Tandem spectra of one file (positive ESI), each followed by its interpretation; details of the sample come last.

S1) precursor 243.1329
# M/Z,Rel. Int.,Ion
243.133,100.0,precursor
98.096,67.4,C6H12N+
181.133,29.0,C10H17N2O+ (loss of CH2O3)
225.122,22.3,C11H17N2O3+ (loss of H2O)
180.088,8.0,C9H12N2O2+•
81.070,7.1,C6H9+
164.106,4.6,C10H14NO+ (loss of CH5NO3)
139.086,3.3,C7H11N2O+
225.086,3.3,
185.092,3.1,C8H13N2O3+ (loss of C3H6O)
183.112,3.0,C9H15N2O2+ (loss of C2H4O2)
226.107,2.8,C11H16NO4+ (loss of NH3)
84.044,2.8,C4H6NO+
197.127,2.5,
96.080,2.5,
128.070,2.4,
110.059,2.1,
140.070,2.1,
179.080,2.0,
181.097,1.9,
Call: Ion formula C11H19N2O4+; adduct and structure open. (p = 1.00). RT 53 s.

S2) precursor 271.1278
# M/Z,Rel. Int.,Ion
271.129,100.0,precursor
253.118,11.6,C12H17N2O4+ (loss of H2O)
225.123,4.0,C11H17N2O3+ (loss of CH2O2)
211.107,4.0,C10H15N2O3+ (loss of C2H4O2)
207.112,3.6,C11H15N2O2+ (loss of CH2O2 + H2O)
235.108,2.8,C12H15N2O3+ (loss of 2 H2O)
227.118,2.7,
209.128,2.6,C11H17N2O2+ (loss of CH2O3)
128.070,1.7,C6H10NO2+
139.049,1.6,C6H7N2O2+
254.079,1.5,
137.059,1.4,C8H9O2+
227.081,1.3,
227.137,1.3,C11H19N2O3+ (loss of CO2)
110.060,1.3,C6H8NO+
114.054,1.3,C5H8NO2+
254.113,1.3,
253.153,1.2,
197.092,1.2,C9H13N2O3+ (loss of C3H6O2)
182.079,1.2,
152.070,1.2,C8H10NO2+
211.071,1.1,C9H11N2O4+ (loss of C3H8O)
Call: Ion C12H19N2O5+, likely [M+H]+ of C12H18N2O5; structure open. (p = 0.72). RT 53 s.

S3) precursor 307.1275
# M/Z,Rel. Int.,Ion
307.128,100.0,precursor
289.117,6.9,C15H17N2O4+ (loss of H2O)
289.082,4.8,
261.123,3.0,C14H17N2O3+ (loss of CH2O2)
244.091,2.3,
263.138,2.3,C14H19N2O3+ (loss of CO2)
169.060,1.8,C7H9N2O3+
245.128,1.1,C14H17N2O2+ (loss of CH2O3)
221.091,1.0,C11H13N2O3+ (loss of C4H6O2)
126.054,1.0,C6H8NO2+
290.101,0.9,C15H16NO5+ (loss of NH3)
247.069,0.8,
205.096,0.8,C11H13N2O2+
261.088,0.8,
138.055,0.8,C7H8NO2+
219.075,0.8,C11H11N2O3+ (loss of C4H8O2)
88.075,0.8,C4H10NO+
172.060,0.7,C7H10NO4+
263.103,0.7,
217.133,0.7,C13H17N2O+ (loss of C2H2O4)
235.070,0.7,C11H11N2O4+ (loss of C4H8O)
245.091,0.6,C13H13N2O3+ (loss of C2H6O2)
Call: Ion formula C15H19N2O5+; adduct and structure open. (p = 0.97). RT 55 s.

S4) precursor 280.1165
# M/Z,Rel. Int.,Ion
280.118,100.0,precursor
262.107,10.4,C14H16NO4+ (loss of H2O)
234.111,4.8,C13H16NO3+ (loss of CH2O2)
220.097,3.6,C12H14NO3+ (loss of C2H4O2)
262.143,2.5,
180.065,1.6,C9H10NO3+
136.075,1.4,C8H10NO+
192.101,1.4,C11H14NO2+ (loss of C3H4O3)
192.137,1.4,C12H18NO+ (loss of C2O4)
194.080,1.3,C10H12NO3+ (loss of C4H6O2)
236.092,1.1,
262.079,1.0,
235.071,1.0,
262.069,1.0,
218.116,1.0,C13H16NO2+ (loss of CH2O3)
236.128,0.9,C13H18NO3+ (loss of CO2)
114.054,0.8,C5H8NO2+
176.070,0.8,C10H10NO2+
218.082,0.8,
235.107,0.7,
204.100,0.7,C12H14NO2+ (loss of C2H4O3)
263.103,0.7,
Call: Ion formula C14H18NO5+; adduct and structure open. (p = 0.99). RT 59 s.

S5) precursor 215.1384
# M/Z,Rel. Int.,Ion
215.138,100.0,precursor
198.111,78.7,C10H16NO3+ (loss of NH3)
98.096,53.3,C6H12N+
173.091,21.9,C7H13N2O3+ (loss of C3H6)
98.060,20.7,C5H8NO+
100.039,20.2,C4H6NO2+
81.070,11.6,C6H9+
157.097,10.8,C7H13N2O2+ (loss of C3H6O)
197.126,8.3,
180.101,7.4,C10H14NO2+ (loss of H2O + NH3)
118.049,7.2,C4H8NO3+ (loss of C6H11N)
111.091,7.2,C6H11N2+
116.070,5.3,C5H10NO2+ (loss of C5H9NO)
101.023,4.0,C4H5O3+
115.122,3.5,C6H15N2+
99.043,3.4,C5H7O2+
170.080,3.4,C8H12NO3+ (loss of C2H7N)
197.090,1.9,
127.086,1.6,
Call: Ion C10H19N2O3+, likely [M+H]+ of C10H18N2O3; structure open. (p = 0.98). RT 66 s.

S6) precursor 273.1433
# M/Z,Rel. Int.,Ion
273.144,100.0,precursor
241.117,66.0,C11H17N2O4+ (loss of CH4O)
197.127,30.4,C10H17N2O2+ (loss of C2H4O3)
179.117,16.3,C10H15N2O+ (loss of C2H6O4)
128.070,14.0,C6H10NO2+
223.107,13.7,C11H15N2O3+ (loss of CH6O2)
208.954,10.0,
213.123,7.6,C10H17N2O3+ (loss of C2H4O2)
88.075,6.8,C4H10NO+
255.135,6.6,
85.065,4.2,C5H9O+
255.075,4.0,
195.113,3.8,C10H15N2O2+ (loss of C2H6O3)
229.097,3.8,
177.101,3.2,C10H13N2O+ (loss of C2H8O4)
194.080,2.9,C10H12NO3+ (loss of C2H9NO2)
100.075,2.9,C5H10NO+
212.127,2.8,C11H18NO3+ (loss of CH3NO2)
157.097,2.7,C7H13N2O2+
168.102,2.7,C9H14NO2+
125.070,2.6,
212.092,2.6,
Call: Ion C12H21N2O5+, likely [M+H]+ of C12H20N2O5; structure open. (p = 0.85). RT 67 s.

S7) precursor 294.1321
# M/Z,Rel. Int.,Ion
294.133,100.0,precursor
276.123,8.0,C15H18NO4+ (loss of H2O)
148.133,5.0,
100.112,4.6,C6H14N+
248.128,3.3,C14H18NO3+ (loss of CH2O2)
277.082,2.4,
232.132,2.2,C14H18NO2+ (loss of CH2O3)
194.080,1.5,C10H12NO3+
276.101,1.4,
136.075,1.2,C8H10NO+
249.086,1.1,
216.065,1.0,C12H10NO3+ (loss of C3H10O2)
250.156,1.0,
248.105,1.0,
236.091,1.0,C12H14NO4+ (loss of C3H6O)
83.049,0.9,C5H7O+
250.107,0.9,C13H16NO4+ (loss of C2H4O)
125.059,0.9,C7H9O2+
110.060,0.9,C6H8NO+
123.055,0.8,
142.086,0.8,C7H12NO2+
232.096,0.8,C13H14NO3+ (loss of C2H6O2)
Call: Ion C15H20NO5+, likely [M+H]+ of C15H19NO5; structure open. (p = 0.72). RT 68 s.

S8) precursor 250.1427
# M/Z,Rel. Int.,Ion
250.143,100.0,precursor
232.132,18.8,C14H18NO2+ (loss of H2O)
205.095,3.9,
232.096,3.2,
214.122,3.1,C14H16NO+ (loss of 2 H2O)
190.085,3.1,C11H12NO2+ (loss of C3H8O)
232.111,2.6,
186.127,2.3,C13H16N+ (loss of CH2O2 + H2O)
233.091,2.1,
138.055,1.9,C7H8NO2+
204.101,1.3,C12H14NO2+ (loss of C2H6O)
206.117,1.2,C12H16NO2+ (loss of C2H4O)
232.073,1.1,
113.070,1.0,
172.111,0.9,C12H14N+ (loss of C2H6O3)
192.101,0.9,C11H14NO2+ (loss of C3H6O)
112.075,0.9,C6H10NO+
206.080,0.9,C11H12NO3+ (loss of C3H8)
162.091,0.9,C10H12NO+ (loss of C4H8O2)
110.060,0.8,C6H8NO+
205.059,0.8,
158.096,0.8,C11H12N+ (loss of C3H8O3)
Call: Ion formula C14H20NO3+; adduct and structure open. (p = 0.92). RT 71 s.

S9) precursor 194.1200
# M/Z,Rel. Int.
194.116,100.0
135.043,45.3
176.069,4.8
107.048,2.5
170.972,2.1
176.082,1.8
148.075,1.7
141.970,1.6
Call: No annotation. RT 71 s.

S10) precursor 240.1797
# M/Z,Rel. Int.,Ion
195.122,100.0,C8H19O5+ (loss of C2H7N)
89.059,45.4,C4H9O2+
133.085,31.9,
177.112,5.7,C8H17O4+ (loss of C2H9NO)
107.070,5.0,C4H11O3+
222.145,4.8,
151.096,4.5,C6H15O4+ (loss of C4H11NO)
222.075,3.0,
103.038,2.4,
182.117,2.3,
84.055,2.2,
Call: Ion C10H26NO5+, likely [M+NH4]+ of C10H22O5; structure open. Likely class: Organooxygen compounds. (p = 0.94). RT 72 s.
Structure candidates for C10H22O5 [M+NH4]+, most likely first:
0.43 3,6,9,12-Tetraoxatetradecan-1-ol, CCOCCOCCOCCOCCO
0.57 something else

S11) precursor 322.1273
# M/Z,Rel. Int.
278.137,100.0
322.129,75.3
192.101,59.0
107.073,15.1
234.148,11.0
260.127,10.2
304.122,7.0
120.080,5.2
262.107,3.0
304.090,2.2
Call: Unknown. RT 73 s.

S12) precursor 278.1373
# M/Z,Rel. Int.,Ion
278.137,100.0,precursor
234.148,27.7,C14H20NO2+ (loss of CO2)
107.073,10.9,C7H9N+•
128.070,2.9,C6H10NO2+
192.101,2.6,C11H14NO2+ (loss of C4H6O2)
260.148,1.2,
243.085,1.2,
242.137,1.1,
108.080,1.1,
216.138,1.0,
232.098,1.0,
230.043,1.0,
220.096,1.0,
204.104,0.9,
213.920,0.9,
234.076,0.9,
216.063,0.9,
232.132,0.8,
245.068,0.8,
97.064,0.7,
Call: Ion formula C15H20NO4+; adduct and structure open. (p = 0.99). RT 140 s.

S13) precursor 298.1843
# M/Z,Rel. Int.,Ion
253.127,100.0,C10H21O7+ (loss of C2H7N)
103.039,66.6,C4H7O3+
207.122,56.5,C9H19O5+ (loss of C3H9NO2)
133.085,40.0,C6H13O3+
89.059,35.2,C4H9O2+
235.116,29.0,C10H19O6+ (loss of C2H9NO)
121.086,22.3,C5H13O3+
87.044,20.8,C4H7O2+
131.070,20.0,C6H11O3+
280.155,12.8,
147.065,9.7,C6H11O4+
280.125,6.6,
252.157,6.5,
176.107,5.8,
224.092,5.7,
Call: Ion C12H28NO7+, likely [M+NH4]+ of C12H24O7; structure open. Likely class: Carboxylic acids and derivatives. (p = 0.97). RT 142 s.
Structure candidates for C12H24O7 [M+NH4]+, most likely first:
0.48 CCOC(=O)COCCOCCOCCOCCO
0.52 something else

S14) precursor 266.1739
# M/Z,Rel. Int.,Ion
266.174,100.0,precursor
91.054,43.1,C7H7+
136.111,7.8,C9H14N+
174.112,7.0,C8H16NO3+ (loss of C7H8)
131.070,6.4,C6H11O3+
248.164,4.4,C15H22NO2+ (loss of H2O)
156.102,2.8,C8H14NO2+
158.117,2.7,C8H16NO2+
206.154,1.5,
248.090,1.5,
248.129,1.4,
Call: Ion formula C15H24NO3+; adduct and structure open. (p = 1.00). RT 150 s.

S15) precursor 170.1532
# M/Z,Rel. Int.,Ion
83.049,100.0,C5H7O+ (loss of C5H13N)
170.153,19.9,precursor
128.950,19.4,
146.960,18.7,
110.096,6.5,C7H12N+ (loss of C3H8O)
146.981,2.7,
110.059,2.6,
124.075,2.5,
88.968,2.2,
Call: Ion formula C10H20NO+; adduct and structure open. (p = 1.00). RT 181 s.

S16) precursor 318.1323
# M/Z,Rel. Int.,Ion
318.133,100.0,precursor
274.106,63.5,C15H16NO4+ (loss of C2H4O)
256.095,13.8,C15H14NO3+ (loss of C2H6O2)
128.106,4.2,C7H14NO+
184.112,3.2,C13H14N+
283.115,2.6,
230.116,2.5,
202.122,1.5,
228.102,1.5,
300.122,1.5,
86.096,1.5,
246.111,1.3,
Call: Ion C17H20NO5+, likely [M+H]+ of C17H19NO5; structure open. (p = 0.71). RT 193 s.

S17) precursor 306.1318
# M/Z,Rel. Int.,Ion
306.132,100.0,precursor
202.085,37.8,C12H12NO2+
220.096,21.5,C12H14NO3+ (loss of C4H6O2)
176.106,15.2,C11H14NO+
174.091,4.0,C11H12NO+
274.126,3.4,
288.120,1.6,
246.131,0.9,
288.161,0.8,
Call: Tentative composition C16H20NO5+. (p = 0.62). RT 196 s.

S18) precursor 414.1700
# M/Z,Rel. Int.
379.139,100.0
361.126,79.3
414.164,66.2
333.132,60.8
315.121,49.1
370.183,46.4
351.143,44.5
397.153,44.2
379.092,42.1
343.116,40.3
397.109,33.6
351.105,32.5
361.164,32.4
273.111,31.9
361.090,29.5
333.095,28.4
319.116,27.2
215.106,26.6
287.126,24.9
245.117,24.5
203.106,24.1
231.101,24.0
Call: Unknown. RT 223 s.

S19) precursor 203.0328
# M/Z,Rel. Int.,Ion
203.033,100.0,precursor
175.038,24.2,C10H7O3+ (loss of CO)
178.025,13.8,C9H6O4+•
119.049,3.7,C8H7O+ (loss of C3O3)
91.054,2.8,
125.059,2.1,
84.959,1.9,
162.007,1.8,
143.070,1.4,
97.064,1.3,
111.043,1.2,
153.054,0.8,
132.020,0.7,
143.996,0.7,
135.044,0.6,
147.044,0.5,
Call: Ion formula C11H7O4+; adduct and structure open. (p = 1.00). RT 229 s.

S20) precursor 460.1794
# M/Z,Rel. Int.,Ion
103.039,100.0,C4H7O3+
407.131,13.9,C20H23O9+ (loss of 2 H2O + NH3)
425.143,13.5,C20H25O10+ (loss of H2O + NH3)
87.044,13.4,C4H7O2+
379.136,12.0,C19H23O8+ (loss of CH7NO3)
425.100,11.4,
361.127,10.8,C19H21O7+ (loss of CH9NO4)
147.065,9.4,C6H11O4+
109.064,9.0,C7H9O+
89.059,7.9,C4H9O2+
99.044,7.7,C5H7O2+
347.112,6.9,C18H19O7+
103.075,4.6,C5H11O2+
133.086,4.5,C6H13O3+
125.059,4.2,C7H9O2+
379.096,4.1,
315.121,4.0,C18H19O5+
207.064,4.0,
189.089,3.9,
365.122,3.8,
397.149,3.7,
389.160,3.6,
Call: Tentative composition C20H30NO11+. (p = 0.67). RT 238 s.

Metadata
Source given for the study: environmental samples
Instrument: Q Exactive
This injection: material: soil dissolved organic matter; method: C18 reverse phase, positive mode, Q Exactive; extract: solid phase extraction (PPL), methanol; setting: Amazon rain-forest soil
Data set: Soil DOM
